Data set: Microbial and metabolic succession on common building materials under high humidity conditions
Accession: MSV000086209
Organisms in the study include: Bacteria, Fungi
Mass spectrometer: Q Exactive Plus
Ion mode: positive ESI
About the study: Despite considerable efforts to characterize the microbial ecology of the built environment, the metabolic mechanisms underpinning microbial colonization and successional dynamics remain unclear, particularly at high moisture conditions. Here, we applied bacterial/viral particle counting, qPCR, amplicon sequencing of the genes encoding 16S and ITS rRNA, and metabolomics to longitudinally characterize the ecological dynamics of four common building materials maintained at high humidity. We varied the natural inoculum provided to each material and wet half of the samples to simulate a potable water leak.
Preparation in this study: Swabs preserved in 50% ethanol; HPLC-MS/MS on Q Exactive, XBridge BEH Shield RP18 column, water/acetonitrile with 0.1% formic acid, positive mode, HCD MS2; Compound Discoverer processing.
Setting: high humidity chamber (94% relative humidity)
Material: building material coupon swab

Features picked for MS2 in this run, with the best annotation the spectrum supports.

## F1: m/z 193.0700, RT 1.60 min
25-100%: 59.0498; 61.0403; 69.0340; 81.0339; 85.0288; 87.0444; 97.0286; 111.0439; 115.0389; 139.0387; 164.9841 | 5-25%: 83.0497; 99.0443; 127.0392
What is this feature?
Ion C7H13O6+, likely [M+H]+ of C7H12O6; structure open. Confidence 0.94.
Peaks: 59.0498 C3H7O+; 69.0340 C4H5O+; 81.0339 C5H5O+; 83.0497 C5H7O+; 85.0288 C4H5O2+; 87.0444 C4H7O2+; 97.0286 C5H5O2+; 99.0443 C5H7O2+; 111.0439 C6H7O2+; 115.0389 C5H7O3+; 127.0392 C6H7O3+; 139.0387 C7H7O3+

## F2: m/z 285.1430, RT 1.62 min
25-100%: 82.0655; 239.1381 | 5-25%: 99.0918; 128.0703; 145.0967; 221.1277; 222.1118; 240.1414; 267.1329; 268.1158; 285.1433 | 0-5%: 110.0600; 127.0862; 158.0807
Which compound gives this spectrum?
Ion C13H21N2O5+, likely [M+H]+ of C13H20N2O5; structure open. Likely class: Carboxylic acids and derivatives. Confidence 0.76.
Peaks: 82.0655 C5H8N+; 99.0918 C5H11N2+; 110.0600 C6H8NO+; 127.0862 C6H11N2O+; 128.0703 C6H10NO2+; 145.0967 C6H13N2O2+; 158.0807 C7H12NO3+; 221.1277 C12H17N2O2+; 222.1118 C12H16NO3+; 239.1381 C12H19N2O3+; 267.1329 C13H19N2O4+; 285.1433 C13H21N2O5+ precursor

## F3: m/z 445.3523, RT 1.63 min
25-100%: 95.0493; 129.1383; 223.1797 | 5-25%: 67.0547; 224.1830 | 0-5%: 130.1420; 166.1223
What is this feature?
Composition C26H45N4O2+; not identified further. Confidence 0.98.
Peaks: 67.0547 C5H7+; 95.0493 C6H7O+; 129.1383 C7H17N2+; 166.1223 C10H16NO+; 223.1797 C13H23N2O+

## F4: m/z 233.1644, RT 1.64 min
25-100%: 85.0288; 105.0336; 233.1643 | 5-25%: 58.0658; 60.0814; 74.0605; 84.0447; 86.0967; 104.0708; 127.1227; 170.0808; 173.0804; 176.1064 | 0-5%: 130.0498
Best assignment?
Ion C14H21N2O+, likely [M+H]+ of C14H20N2O; structure open. Likely class: Benzene and substituted derivatives. Confidence 0.96.
Peaks: 58.0658 C3H8N+; 60.0814 C3H10N+; 74.0605 C3H8NO+; 84.0447 C4H6NO+; 86.0967 C5H12N+; 105.0336 C7H5O+; 127.1227 C7H15N2+; 176.1064 C11H14NO+; 233.1643 C14H21N2O+ precursor

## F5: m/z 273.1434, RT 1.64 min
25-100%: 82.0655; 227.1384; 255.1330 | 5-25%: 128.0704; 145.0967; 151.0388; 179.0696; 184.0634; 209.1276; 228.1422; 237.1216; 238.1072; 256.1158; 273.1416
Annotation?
Ion C12H21N2O5+, likely [M+H]+ of C12H20N2O5; structure open. Likely class: Carboxylic acids and derivatives. Confidence 0.83.
Peaks: 82.0655 C5H8N+; 128.0704 C6H10NO2+; 145.0967 C6H13N2O2+; 179.0696 C10H11O3+; 209.1276 C11H17N2O2+; 227.1384 C11H19N2O3+; 238.1072 C12H16NO4+; 255.1330 C12H19N2O4+; 273.1416 C12H21N2O5+ precursor

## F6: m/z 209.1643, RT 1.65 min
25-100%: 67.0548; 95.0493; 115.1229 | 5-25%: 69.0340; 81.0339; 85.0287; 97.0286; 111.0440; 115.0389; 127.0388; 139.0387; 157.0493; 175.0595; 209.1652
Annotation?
Ion C12H21N2O+, likely [M+H]+ of C12H20N2O; structure open. Confidence 0.95.
Possible structures for C12H20N2O [M+H]+ (probability): 1-[(2R,5S)-2,5-dimethylpiperazin-1-yl]hexa-2,4-dien-1-one, CC=CC=CC(=O)N1CC(C)NCC1C, p=9%; 1-(2,6-dimethylpiperazin-1-yl)hexa-2,4-dien-1-one, CC=CC=CC(=O)N1C(C)CNCC1C, p=8%; not listed, p=83%
Peaks: 67.0548 C5H7+; 69.0340 C4H5O+; 81.0339 C5H5O+; 95.0493 C6H7O+; 115.1229 C6H15N2+; 209.1652 C12H21N2O+ precursor

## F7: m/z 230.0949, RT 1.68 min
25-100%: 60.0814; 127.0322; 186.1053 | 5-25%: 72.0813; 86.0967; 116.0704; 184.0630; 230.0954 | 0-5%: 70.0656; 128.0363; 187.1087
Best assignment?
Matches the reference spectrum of Ergothioneine. Formula C9H15N3O2S, ion [M+H]+, structure C[N+](C)(C)C(Cc1c[nH]c(=S)[nH]1)C(=O)[O-].
Peaks: 60.0814 C3H10N+ protonated trimethylamine; 127.0322 C5H7N2S+; 186.1053 C8H16N3S+; 230.0954 C9H16N3O2S+ precursor

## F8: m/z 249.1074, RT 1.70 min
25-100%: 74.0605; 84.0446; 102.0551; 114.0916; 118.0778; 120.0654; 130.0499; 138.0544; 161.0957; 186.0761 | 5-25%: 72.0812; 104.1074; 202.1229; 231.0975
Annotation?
Ion C9H17N2O6+, likely [M+H]+ of C9H16N2O6; structure open. Confidence 0.97.
Possible structures for C9H16N2O6 [M+H]+ (probability): gamma-glutamylthreonine, CC(O)C(NC(=O)CCC(N)C(=O)O)C(=O)O, p=35%; not listed, p=65%
Peaks: 72.0812 C4H10N+; 74.0605 C3H8NO+; 84.0446 C4H6NO+; 102.0551 C4H8NO2+; 104.1074 C5H14NO+; 114.0916 C6H12NO+; 120.0654 C4H10NO3+; 130.0499 C5H8NO3+; 138.0544 C7H8NO2+; 186.0761 C8H12NO4+; 231.0975 C9H15N2O5+

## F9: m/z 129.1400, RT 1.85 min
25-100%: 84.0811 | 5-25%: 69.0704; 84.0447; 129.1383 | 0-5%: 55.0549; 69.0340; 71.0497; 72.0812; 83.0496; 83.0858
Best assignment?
Ion C7H17N2+, likely [M+H]+ of C7H16N2; structure open. Confidence 0.90.
Peaks: 69.0704 C5H9+; 72.0812 C4H10N+; 83.0858 C6H11+; 84.0811 C5H10N+; 129.1383 C7H17N2+ precursor

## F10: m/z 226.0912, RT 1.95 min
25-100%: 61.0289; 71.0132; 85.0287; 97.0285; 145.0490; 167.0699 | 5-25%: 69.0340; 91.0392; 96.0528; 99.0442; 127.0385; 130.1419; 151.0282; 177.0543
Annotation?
Ion C7H16NO7+, likely [M+NH4]+ of C7H12O7; structure open. Confidence 0.93.
Possible structures for C7H12O7 [M+NH4]+ (probability): O=COC1OC(C(O)CO)C(O)C1O, p=7%; [3,4,5-trihydroxy-6-(hydroxymethyl)oxan-2-yl] formate, O=COC1OC(CO)C(O)C(O)C1O (in silico), p=5%; (3,4,5-trihydroxy-6-methoxyoxan-2-yl) formate, COC1OC(OC=O)C(O)C(O)C1O, p=4%; not listed, p=84%
Peaks: 61.0289 C2H5O2+; 69.0340 C4H5O+; 71.0132 C3H3O2+; 85.0287 C4H5O2+; 91.0392 C3H7O3+; 97.0285 C5H5O2+; 99.0442 C5H7O2+; 127.0385 C6H7O3+; 145.0490 C6H9O4+

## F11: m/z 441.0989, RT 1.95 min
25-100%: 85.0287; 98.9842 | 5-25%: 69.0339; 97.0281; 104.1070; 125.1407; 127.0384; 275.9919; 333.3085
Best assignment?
Ion C12H26O15P+, likely [M+H]+ of C12H25O15P; structure open. Confidence 0.91.
Peaks: 69.0339 C4H5O+; 85.0287 C4H5O2+; 97.0281 C5H5O2+; 98.9842 H4O4P+; 127.0384 C6H7O3+

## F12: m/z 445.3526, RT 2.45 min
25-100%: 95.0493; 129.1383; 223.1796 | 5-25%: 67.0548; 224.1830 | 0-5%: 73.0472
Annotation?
Composition C26H45N4O2+; not identified further. Confidence 0.98.
Peaks: 67.0548 C5H7+; 95.0493 C6H7O+; 129.1383 C7H17N2+; 223.1796 C13H23N2O+

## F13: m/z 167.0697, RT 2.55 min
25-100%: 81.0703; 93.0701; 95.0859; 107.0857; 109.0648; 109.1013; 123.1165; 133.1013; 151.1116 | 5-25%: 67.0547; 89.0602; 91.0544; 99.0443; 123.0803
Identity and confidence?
Composition C9H11O3+; not identified further. Confidence 1.00.
Peaks: 67.0547 C5H7+; 81.0703 C6H9+; 91.0544 C7H7+; 93.0701 C7H9+; 95.0859 C7H11+; 99.0443 C5H7O2+; 109.0648 C7H9O+; 123.0803 C8H11O+

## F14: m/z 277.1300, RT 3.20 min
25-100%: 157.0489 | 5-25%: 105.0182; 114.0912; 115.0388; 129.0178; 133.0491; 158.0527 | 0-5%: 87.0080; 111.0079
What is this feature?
Composition C13H22KN2O2+; not identified further. This ion alone may not settle the call. Confidence 0.92.
Peaks: 114.0912 C6H12NO+

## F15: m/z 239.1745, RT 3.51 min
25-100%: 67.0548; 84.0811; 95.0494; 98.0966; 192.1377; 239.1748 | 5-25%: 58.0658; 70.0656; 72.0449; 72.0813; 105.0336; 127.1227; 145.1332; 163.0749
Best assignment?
Composition C13H23N2O2+; not identified further. Confidence 0.99.
Peaks: 58.0658 C3H8N+; 67.0548 C5H7+; 70.0656 C4H8N+; 72.0449 C3H6NO+; 72.0813 C4H10N+; 84.0811 C5H10N+; 95.0494 C6H7O+; 98.0966 C6H12N+; 105.0336 C7H5O+; 127.1227 C7H15N2+; 145.1332 C7H17N2O+; 192.1377 C12H18NO+; 239.1748 C13H23N2O2+ precursor

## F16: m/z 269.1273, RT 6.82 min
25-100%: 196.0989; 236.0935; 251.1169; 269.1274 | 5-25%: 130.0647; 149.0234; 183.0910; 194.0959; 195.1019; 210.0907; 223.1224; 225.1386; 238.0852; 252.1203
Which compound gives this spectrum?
Ion C16H17N2O2+, likely [M+H]+ of C16H16N2O2; structure open. Confidence 0.87.
Possible structures for C16H16N2O2 [M+H]+ (probability): Rugulovasine B, CNC1Cc2c[nH]c3cccc(c23)C12C=C(C)C(=O)O2, p=48%; CC1=CC2(O)c3cccc4[nH]cc(c34)CC2N(C)C1=O, p=17%; not listed, p=35%
Peaks: 130.0647 C9H8N+; 183.0910 C12H11N2+; 194.0959 C14H12N+; 196.0989 C13H12N2+•; 210.0907 C14H12NO+; 223.1224 C15H15N2+; 225.1386 C15H17N2+; 236.0935 C15H12N2O+•; 238.0852 C15H12NO2+; 251.1169 C16H15N2O+; 269.1274 C16H17N2O2+ precursor

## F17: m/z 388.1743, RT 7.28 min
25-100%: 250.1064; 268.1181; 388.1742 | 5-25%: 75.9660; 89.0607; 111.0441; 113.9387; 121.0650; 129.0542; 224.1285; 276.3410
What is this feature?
Composition C21H26NO6+; not identified further. Confidence 0.90.
Peaks: 111.0441 C6H7O2+; 121.0650 C8H9O+; 129.0542 C6H9O3+; 224.1285 C12H18NO3+; 250.1064 C13H16NO4+; 268.1181 C13H18NO5+; 388.1742 C21H26NO6+ precursor

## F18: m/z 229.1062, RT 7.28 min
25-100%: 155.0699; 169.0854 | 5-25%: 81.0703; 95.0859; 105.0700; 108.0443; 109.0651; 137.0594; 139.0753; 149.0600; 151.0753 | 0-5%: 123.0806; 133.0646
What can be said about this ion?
Level 3: related to the [M+H]+ ion of 1-(2-hydroxy-4,6-dimethoxyphenyl)-2-methoxyethan-1-one, COCC(=O)c1c(O)cc(OC)cc1OC, with +H2 (+2.0157 Da). Likely C11H16O5, observed as [M+H]+. Treat the relationship as a lead only.
Peaks: 81.0703 C6H9+; 109.0651 C7H9O+; 123.0806 C8H11O+; 137.0594 C8H9O2+; 139.0753 C8H11O2+; 151.0753 C9H11O2+; 155.0699 C8H11O3+; 169.0854 C9H13O3+

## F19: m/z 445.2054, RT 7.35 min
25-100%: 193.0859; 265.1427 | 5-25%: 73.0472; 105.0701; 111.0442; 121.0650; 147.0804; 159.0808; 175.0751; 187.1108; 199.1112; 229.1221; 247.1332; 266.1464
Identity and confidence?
[M+H]+ of C21H32O10; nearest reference CC(C=CC1(O)C2(C)COC1(C)CC(OC1OC(CO)C(O)C(O)C1O)C2)=CC(=O)O, or a close isomer.
Peaks: 105.0701 C8H9+; 111.0442 C6H7O2+; 121.0650 C8H9O+; 147.0804 C10H11O+; 159.0808 C11H11O+; 175.0751 C11H11O2+; 187.1108 C13H15O+; 193.0859 C11H13O3+; 199.1112 C14H15O+; 229.1221 C15H17O2+; 247.1332 C15H19O3+; 265.1427 C15H21O4+

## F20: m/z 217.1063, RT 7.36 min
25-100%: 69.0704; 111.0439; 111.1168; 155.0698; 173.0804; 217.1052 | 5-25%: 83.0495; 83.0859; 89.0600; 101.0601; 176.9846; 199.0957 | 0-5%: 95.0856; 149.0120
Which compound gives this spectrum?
Formula C9H14N4O ([M+Na]+), rings plus double bonds: 5. No structure assigned.
Peaks: 69.0704 C5H9+; 83.0495 C5H7O+; 83.0859 C6H11+; 95.0856 C7H11+; 173.0804 C7H10N4Na+; 199.0957 C9H12N4Na+; 217.1052 C9H14N4NaO+ precursor

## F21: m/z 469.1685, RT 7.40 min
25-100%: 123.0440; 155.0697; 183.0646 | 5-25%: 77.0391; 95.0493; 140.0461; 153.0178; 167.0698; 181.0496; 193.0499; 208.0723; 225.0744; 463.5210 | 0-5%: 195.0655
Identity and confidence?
Ion C22H29O11+, likely [M+H]+ of C22H28O11; structure open. Confidence 0.94.
Possible structures for C22H28O11 [M+H]+ (probability): COc1cc(C(=O)C(CO)Oc2c(OC)cc(C(O)C(O)CO)cc2OC)cc(OC)c1O (in silico), p=13%; not listed, p=87%
Peaks: 77.0391 C6H5+; 95.0493 C6H7O+; 123.0440 C7H7O2+; 153.0178 C7H5O4+; 155.0697 C8H11O3+; 167.0698 C9H11O3+; 181.0496 C9H9O4+; 183.0646 C9H11O4+; 193.0499 C10H9O4+; 195.0655 C10H11O4+; 208.0723 C11H12O4+•; 225.0744 C11H13O5+

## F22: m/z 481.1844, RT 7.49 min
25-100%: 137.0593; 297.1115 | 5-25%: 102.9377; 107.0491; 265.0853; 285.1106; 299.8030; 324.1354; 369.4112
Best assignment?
Ion formula probably C27H29O8+. Confidence 0.86.
Peaks: 107.0491 C7H7O+; 137.0593 C8H9O2+; 265.0853 C17H13O3+; 285.1106 C17H17O4+; 297.1115 C18H17O4+

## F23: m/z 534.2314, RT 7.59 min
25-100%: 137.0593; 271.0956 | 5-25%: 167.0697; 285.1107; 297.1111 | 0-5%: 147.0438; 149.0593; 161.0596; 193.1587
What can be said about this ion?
Ion C27H36NO10+, likely [M+NH4]+ of C27H32O10; structure open. Likely class: Dibenzylbutane lignans. Confidence 0.97.
Possible structures for C27H32O10 [M+NH4]+ (probability): COc1cc(C(O)C(CO)Oc2ccc(C(O)C(CO)c3ccc(O)c(OC)c3)cc2OC)ccc1O, p=44%; COc1cc(C(O)C(CO)Oc2ccc(C(O)C(CO)Oc3ccccc3OC)cc2OC)ccc1O, p=6%; not listed, p=50%
Peaks: 137.0593 C8H9O2+; 147.0438 C9H7O2+; 149.0593 C9H9O2+; 161.0596 C10H9O2+; 167.0697 C9H11O3+; 271.0956 C16H15O4+; 285.1107 C17H17O4+; 297.1111 C18H17O4+

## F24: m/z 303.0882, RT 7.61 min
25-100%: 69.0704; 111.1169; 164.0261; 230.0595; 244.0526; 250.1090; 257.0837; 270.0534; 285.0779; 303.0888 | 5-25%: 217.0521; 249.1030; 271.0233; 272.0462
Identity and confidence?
Ion C16H16ClN2O2+, likely [M+H]+ of C16H15ClN2O2; structure open. Confidence 0.91.
Possible structures for C16H15ClN2O2 [M+H]+ (probability): 8-Chlororugulovasine A, CNC1Cc2c[nH]c3c(Cl)ccc(c23)C12C=C(C)C(=O)O2, p=49%; not listed, p=51%
Peaks: 69.0704 C5H9+; 164.0261 C9H7ClN+; 217.0521 C12H10ClN2+; 230.0595 C13H11ClN2+•; 244.0526 C14H11ClNO+; 249.1030 C16H13N2O+; 250.1090 C16H14N2O+•; 257.0837 C15H14ClN2+; 272.0462 C15H11ClNO2+; 285.0779 C16H14ClN2O+; 303.0888 C16H16ClN2O2+ precursor

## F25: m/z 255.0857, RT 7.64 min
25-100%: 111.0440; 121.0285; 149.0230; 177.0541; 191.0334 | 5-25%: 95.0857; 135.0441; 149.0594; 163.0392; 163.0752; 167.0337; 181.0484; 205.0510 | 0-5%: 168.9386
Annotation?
Ion C12H15O6+, likely [M+H]+ of C12H14O6; structure open. Confidence 0.89.
Peaks: 95.0857 C7H11+; 111.0440 C6H7O2+; 121.0285 C7H5O2+; 135.0441 C8H7O2+; 149.0230 C8H5O3+; 149.0594 C9H9O2+; 163.0392 C9H7O3+; 163.0752 C10H11O2+; 167.0337 C8H7O4+; 177.0541 C10H9O3+; 181.0484 C9H9O4+; 191.0334 C10H7O4+

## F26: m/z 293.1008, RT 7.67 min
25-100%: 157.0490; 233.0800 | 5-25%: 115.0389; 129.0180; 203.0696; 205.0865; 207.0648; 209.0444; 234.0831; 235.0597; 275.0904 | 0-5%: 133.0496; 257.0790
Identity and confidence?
Ion C15H17O6+, likely [M+H]+ of C15H16O6; structure open. Confidence 0.96.
Peaks: 115.0389 C5H7O3+; 129.0180 C5H5O4+; 133.0496 C5H9O4+; 157.0490 C7H9O4+; 203.0696 C12H11O3+; 205.0865 C12H13O3+; 207.0648 C11H11O4+; 209.0444 C10H9O5+; 233.0800 C13H13O4+; 235.0597 C12H11O5+; 275.0904 C15H15O5+

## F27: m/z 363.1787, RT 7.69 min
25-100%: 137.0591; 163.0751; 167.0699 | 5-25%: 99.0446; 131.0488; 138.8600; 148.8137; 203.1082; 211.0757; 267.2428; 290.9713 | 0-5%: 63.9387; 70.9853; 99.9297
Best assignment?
Ion C20H27O6+, likely [M+H]+ of C20H26O6; structure open. Confidence 0.97.
Possible structures for C20H26O6 [M+H]+ (probability): Secoisolariciresinol, COc1cc(CC(CO)C(CO)Cc2ccc(O)c(OC)c2)ccc1O, p=17%; Ligraminol E, COc1cc(CC(CO)Oc2ccc(CCCO)cc2OC)ccc1O, p=6%; not listed, p=77%
Peaks: 99.0446 C5H7O2+; 131.0488 C9H7O+; 137.0591 C8H9O2+; 163.0751 C10H11O2+; 167.0699 C9H11O3+

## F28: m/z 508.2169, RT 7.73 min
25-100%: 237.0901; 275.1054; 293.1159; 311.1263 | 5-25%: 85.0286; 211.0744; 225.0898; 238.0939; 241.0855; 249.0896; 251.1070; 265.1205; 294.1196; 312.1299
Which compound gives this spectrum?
Ion C25H34NO10+, likely [M+NH4]+ of C25H30O10; structure open. Likely class: Diarylheptanoids. Confidence 0.99.
Peaks: 85.0286 C4H5O2+; 211.0744 C14H11O2+; 225.0898 C15H13O2+; 237.0901 C16H13O2+; 241.0855 C15H13O3+; 249.0896 C17H13O2+; 251.1070 C17H15O2+; 275.1054 C19H15O2+; 311.1263 C19H19O4+

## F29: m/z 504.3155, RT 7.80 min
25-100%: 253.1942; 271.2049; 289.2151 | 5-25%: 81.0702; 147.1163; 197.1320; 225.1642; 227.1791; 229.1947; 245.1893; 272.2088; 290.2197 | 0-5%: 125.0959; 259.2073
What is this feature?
Ion C25H46NO9+, likely [M+NH4]+ of C25H42O9; structure open. Confidence 0.97.
Peaks: 81.0702 C6H9+; 125.0959 C8H13O+; 147.1163 C11H15+; 197.1320 C15H17+; 225.1642 C17H21+; 227.1791 C17H23+; 229.1947 C17H25+; 245.1893 C17H25O+; 253.1942 C19H25+; 271.2049 C19H27O+

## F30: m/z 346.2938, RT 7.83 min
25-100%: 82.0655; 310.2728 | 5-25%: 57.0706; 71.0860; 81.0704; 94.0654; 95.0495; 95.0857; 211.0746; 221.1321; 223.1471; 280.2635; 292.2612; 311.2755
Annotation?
Ion C19H40NO4+, likely [M+H]+ of C19H39NO4; structure open. Confidence 0.95.
Peaks: 57.0706 C4H9+; 71.0860 C5H11+; 81.0704 C6H9+; 82.0655 C5H8N+; 94.0654 C6H8N+; 95.0495 C6H7O+; 95.0857 C7H11+; 280.2635 C18H34NO+; 310.2728 C19H36NO2+
